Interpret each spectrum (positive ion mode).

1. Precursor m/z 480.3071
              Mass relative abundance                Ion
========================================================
            43.053              0.018
            44.050              1.000           C2H6N+
            62.060              0.125          C2H8NO+
            81.067              0.033
           111.115              0.033
           127.110              0.020
           135.112              0.047
           172.109              0.049
           216.065              0.044
           245.228              0.040
           247.241              0.026
           265.251              0.019
           282.265              0.015
           303.266              0.024
           308.295              0.041 C20H38NO+ (C3H9O6P lost)
           339.290              0.501 C21H39O3+ (C2H8NO4P lost)
           340.290              0.126
           480.304              0.015 C23H47NO7P+ precursor
-> lysophosphatidylethanolamine; LPE 18:1; C23H46NO7P; [M+H]+. Retention 14.5 min.

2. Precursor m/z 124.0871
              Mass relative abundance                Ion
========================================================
            42.034              0.514 C2H4N+ (C4H6N2 lost)
            56.049              0.090 C3H6N+ (C3H4N2 lost)
            66.034              0.174 C4H4N+ (C2H6N2 lost)
            68.050              0.078 C4H6N+ (C2H4N2 lost)
            83.060              0.726 C4H7N2+ (C2H3N lost)
           107.061              0.080 C6H7N2+ (NH3 lost)
           124.086              1.000 C6H10N3+ precursor
-> The ion is C6H10N3+. Retention 14.6 min.

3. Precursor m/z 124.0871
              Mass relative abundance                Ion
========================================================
            42.034              0.629 C2H4N+ (C4H6N2 lost)
            59.061              0.028 C2H7N2+ (C4H3N lost)
            66.035              0.173 C4H4N+ (C2H6N2 lost)
            66.067              0.007
            83.060              0.654 C4H7N2+ (C2H3N lost)
            83.094              0.012
            84.055              0.043 C3H6N3+ (C3H4 lost)
            97.070              0.055
           107.062              0.102
           124.087              1.000 C6H10N3+ precursor
-> The ion is C6H10N3+. Retention 14.6 min.

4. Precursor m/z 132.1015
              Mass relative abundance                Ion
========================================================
            44.049              0.027
            58.065              0.494 C3H8N+ (C3H6O2 lost)
            59.073              1.000
            70.065              0.113 C4H8N+ (C2H6O2 lost)
            77.038              0.044
            84.079              0.032
            86.080              0.076
            90.901              0.040
           114.090              0.046 C6H12NO+ (H2O lost)
           132.102              0.224 C6H14NO2+ precursor
-> The ion is C6H14NO2+. Retention 14.6 min.
Chance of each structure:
- Alanine betaine, CC(C(=O)[O-])[N+](C)(C)C as [M+H]+ (0.11)
- (2-methoxy-2-oxoethyl)-trimethylazanium, COC(=O)C[N+](C)(C)C as [M]+ (0.08)
- not listed (0.81)

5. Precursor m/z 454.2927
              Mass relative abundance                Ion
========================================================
            44.050              0.781           C2H6N+
            57.070              0.377            C4H9+
            62.060              0.065          C2H8NO+
            83.086              0.158           C6H11+
            90.062              0.182
            98.983              0.175           H4O4P+
           142.026              0.112        C2H9NO4P+
           155.006              0.043
           177.108              0.067
           210.062              0.053
           275.157              0.031
           282.274              0.092
           313.273              1.000 C19H37O3+ (C2H8NO4P lost)
           314.273              0.252
           339.294              0.139
           378.017              0.070
           393.229              0.035
           436.286              0.139
-> LPE 16:0, C21H44NO7P, [M+H]+; lysophosphatidylethanolamine by its class-specific fragments. Retention 14.7 min.

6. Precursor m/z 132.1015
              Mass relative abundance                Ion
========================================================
            42.034              0.182 C2H4N+ (C4H10O2 lost)
            45.033              0.072 C2H5O+ (C4H9NO lost)
            46.065              0.025
            58.065              0.925 C3H8N+ (C3H6O2 lost)
            59.073              1.000
            62.929              0.041
            70.027              0.104
            70.066              0.124 C4H8N+ (C2H6O2 lost)
           117.057              0.052
           117.070              0.054
           132.101              0.385 C6H14NO2+ precursor
-> The ion is C6H14NO2+. Class: Carboxylic acids and derivatives. Retention 14.7 min.
Chance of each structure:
- Alanine betaine, CC(C(=O)[O-])[N+](C)(C)C as [M+H]+ (0.11)
- (2-methoxy-2-oxoethyl)-trimethylazanium, COC(=O)C[N+](C)(C)C as [M]+ (0.08)
- not listed (0.81)

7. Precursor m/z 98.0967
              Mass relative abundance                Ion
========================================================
            42.034              0.351 C2H4N+ (C4H8 lost)
            44.052              0.633
            55.041              0.206
            55.054              0.299 C4H7+ (C2H5N lost)
            56.049              0.175 C3H6N+ (C3H6 lost)
            62.088              0.092
            68.050              0.795 C4H6N+ (C2H6 lost)
            68.076              0.046
            79.053              0.129
            82.066              1.000 C5H8N+ (CH4 lost)
            98.096              0.225 C6H12N+ precursor
-> The ion is C6H12N+. Retention 14.7 min.

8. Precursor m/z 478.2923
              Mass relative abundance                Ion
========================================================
            44.050              1.000           C2H6N+
            62.060              0.217          C2H8NO+
            69.069              0.089
            81.070              0.092            C6H9+
           123.118              0.027
           155.011              0.087         C3H8O5P+
           168.095              0.056
           198.050              0.056
           216.062              0.070       C5H15NO6P+
           245.222              0.032
           263.240              0.063
           265.108              0.023
           306.276              0.057
           337.273              0.576 C21H37O3+ (C2H8NO4P lost)
           338.280              0.075 C17H41NO3P+ (C6H4O4 lost)
           434.262              0.052
           461.201              0.025
           461.286              0.042
-> Level 3: LPE 18:2 | C23H44NO7P | [M+H]+. Retention 15.0 min.

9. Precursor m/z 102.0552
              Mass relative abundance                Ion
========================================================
            41.027              0.046
            42.034              0.958 C2H4N+ (C2H4O2 lost)
            43.042              0.254
            43.065              0.012
            44.050              0.516 C2H6N+ (C2H2O2 lost)
            46.065              0.588 C2H8N+ (C2O2 lost)
            56.050              1.000 C3H6N+ (CH2O2 lost)
            56.079              0.016
            57.056              0.181
            58.065              0.464 C3H8N+ (CO2 lost)
            74.058              0.367
            84.046              0.037
            84.082              0.074
           102.055              0.113 C4H8NO2+ precursor
-> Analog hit: 1-(dimethylamino)cyclopropanecarboxylic acid | CN(C)C1(C(=O)O)CC1 | [M+H]+ | delta -28.0313 | -C2H4. That gives C4H7NO2 ([M+H]+). The link is tentative. Retention 15.1 min.

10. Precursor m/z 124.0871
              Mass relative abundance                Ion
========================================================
            42.035              1.000 C2H4N+ (C4H6N2 lost)
            42.062              0.020
            43.018              0.096
            59.061              0.041 C2H7N2+ (C4H3N lost)
            66.034              0.134 C4H4N+ (C2H6N2 lost)
            83.060              0.536 C4H7N2+ (C2H3N lost)
            83.093              0.018
            85.029              0.071
           107.060              0.167 C6H7N2+ (NH3 lost)
           124.086              0.993 C6H10N3+ precursor
-> The ion is C6H10N3+. Retention 15.1 min.

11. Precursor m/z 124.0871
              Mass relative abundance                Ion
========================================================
            42.034              0.401 C2H4N+ (C4H6N2 lost)
            51.023              0.054 C4H3+ (C2H7N3 lost)
            51.039              0.008
            53.014              0.035 C2HN2+ (C4H9N lost)
            56.057              0.059
            66.033              0.107 C4H4N+ (C2H6N2 lost)
            66.059              0.007
            69.031              0.010
            80.049              0.067 C5H6N+ (CH4N2 lost)
            83.060              0.449 C4H7N2+ (C2H3N lost)
            94.030              0.055
           106.073              0.006
           107.059              0.050 C6H7N2+ (NH3 lost)
           124.087              1.000 C6H10N3+ precursor
-> The ion is C6H10N3+. Retention 15.2 min.

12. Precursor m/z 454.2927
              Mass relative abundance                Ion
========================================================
            44.050              1.000
            55.051              0.091
            62.060              0.040          C2H8NO+
            81.069              0.114            C6H9+
            89.060              0.067          C4H9O2+
           118.087              0.051        C5H12NO2+
           135.089              0.052
           155.013              0.187
           155.039              0.024
           192.092              0.053
           216.059              0.064
           282.280              0.020
           313.245              0.126
           313.271              0.473
           313.338              0.013
           313.843              0.012
           314.098              0.015
           393.242              0.059
-> [M+H]+ of LPE 16:0, C21H44NO7P (rule-based lipid annotation). Retention 15.2 min.

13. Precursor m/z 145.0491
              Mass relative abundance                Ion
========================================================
            42.034              0.018
            43.019              0.249 C2H3O+ (C4H6O3 lost)
            44.049              0.014
            55.054              0.019
            57.034              0.215 C3H5O+ (C3H4O3 lost)
            58.066              0.077
            59.069              0.138
            60.077              0.026
            61.029              0.016
            71.069              0.015
            81.033              0.016
            84.051              0.021
            84.081              0.024
            85.028              1.000 C4H5O2+ (C2H4O2 lost)
            85.084              0.109
           100.046              0.018
           102.063              0.018
           103.059              0.031
-> The ion is C6H9O4+. Retention 15.5 min.

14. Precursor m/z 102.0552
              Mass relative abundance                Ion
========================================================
            42.034              0.351 C2H4N+ (C2H4O2 lost)
            44.050              1.000 C2H6N+ (C2H2O2 lost)
            46.065              0.175 C2H8N+ (C2O2 lost)
            56.048              0.226
            57.057              0.334
            57.082              0.018
            58.063              0.038
            74.061              0.560 C3H8NO+ (CO lost)
-> Ion C4H8NO2+, likely [M+H]+ of C4H7NO2; structure open. Retention 15.6 min.
Chance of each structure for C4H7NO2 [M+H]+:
- 3-(dimethylamino)oxiran-2-one, CN(C)C1OC1=O (0.10)
- 1-methylaziridine-2-carboxylic acid, CN1CC1C(=O)O (0.07)
- not listed (0.83)

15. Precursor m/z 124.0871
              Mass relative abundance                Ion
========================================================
            42.034              0.760 C2H4N+ (C4H6N2 lost)
            43.029              0.017
            56.049              0.015
            81.071              0.071
            83.061              0.476 C4H7N2+ (C2H3N lost)
            96.044              0.016
           124.086              1.000 C6H10N3+ precursor
-> The ion is C6H10N3+. Retention 15.7 min.

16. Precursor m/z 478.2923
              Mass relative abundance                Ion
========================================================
            44.050              0.851           C2H6N+
            45.045              0.274
            62.060              0.423          C2H8NO+
            83.085              0.088           C6H11+
            97.064              0.116           C6H9O+
           121.101              0.076           C9H13+
           139.074              0.118
           142.025              0.120        C2H9NO4P+
           177.166              0.117
           179.178              0.301
           189.165              0.105
           207.209              0.070
           216.061              0.065
           246.224              0.083
           251.198              0.094
           283.172              0.161
           304.963              0.087
           337.274              1.000 C21H37O3+ (C2H8NO4P lost)
-> [M+H]+ of LPE 18:2, C23H44NO7P (rule-based lipid annotation). Retention 15.7 min.

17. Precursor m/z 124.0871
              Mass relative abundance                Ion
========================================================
            42.034              0.453 C2H4N+ (C4H6N2 lost)
            66.033              0.059 C4H4N+ (C2H6N2 lost)
            83.061              0.450 C4H7N2+ (C2H3N lost)
            84.045              0.035
            95.025              0.055
            96.067              0.015
            96.081              0.026
           107.060              0.061 C6H7N2+ (NH3 lost)
           124.087              1.000 C6H10N3+ precursor
-> The ion is C6H10N3+. Retention 15.7 min.

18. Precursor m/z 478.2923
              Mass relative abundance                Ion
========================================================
            44.050              0.328           C2H6N+
            45.046              0.303
            62.060              0.275          C2H8NO+
           112.896              0.086
           118.085              0.125        C5H12NO2+
           147.075              0.129
           155.013              0.059
           165.163              0.070          C12H21+
           198.054              0.094        C12H8NO2+
           306.279              0.070 C20H36NO+ (C3H9O6P lost)
           319.264              0.062 C21H35O2+ (C2H10NO5P lost)
           337.211              0.067
           337.273              1.000 C21H37O3+ (C2H8NO4P lost)
           338.268              0.065 C20H36NO3+ (C3H9O4P lost)
           398.248              0.040
           416.132              0.081
           417.225              0.048
           420.998              0.053
-> Lipid: LPE 18:2 (C23H44NO7P, [M+H]+). Retention 15.7 min.

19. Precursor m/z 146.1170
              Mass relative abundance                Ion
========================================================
            41.038              0.015
            43.018              0.483 C2H3O+ (C5H13NO lost)
            45.034              0.324 C2H5O+ (C5H11NO lost)
            58.065              0.024
            60.081              0.310 C3H10N+ (C4H6O2 lost)
            86.032              0.014
            87.044              1.000 C4H7O2+ (C3H9N lost)
            91.053              0.011
           146.117              0.117 C7H16NO2+ precursor
-> Ion C7H16NO2+, likely [M]+ of C7H16NO2; structure open. Retention 16.0 min.
Chance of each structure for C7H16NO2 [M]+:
- Deoxycarnitine, C[N+](C)(C)CCCC(=O)O (0.50)
- Acetylcholine, CC(=O)OCC[N+](C)(C)C (0.10)
- not listed (0.40)

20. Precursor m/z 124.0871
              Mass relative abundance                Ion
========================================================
            42.034              1.000 C2H4N+ (C4H6N2 lost)
            42.058              0.028
            59.060              0.052 C2H7N2+ (C4H3N lost)
            66.034              0.079 C4H4N+ (C2H6N2 lost)
            83.061              0.276 C4H7N2+ (C2H3N lost)
           107.060              0.149 C6H7N2+ (NH3 lost)
           124.087              0.759 C6H10N3+ precursor
-> The ion is C6H10N3+. Retention 16.4 min.

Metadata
Sample origin: Homo sapiens
Acquired on: 6545 Q-TOF LC/MS
Dose: 8 uL injection
Dataset: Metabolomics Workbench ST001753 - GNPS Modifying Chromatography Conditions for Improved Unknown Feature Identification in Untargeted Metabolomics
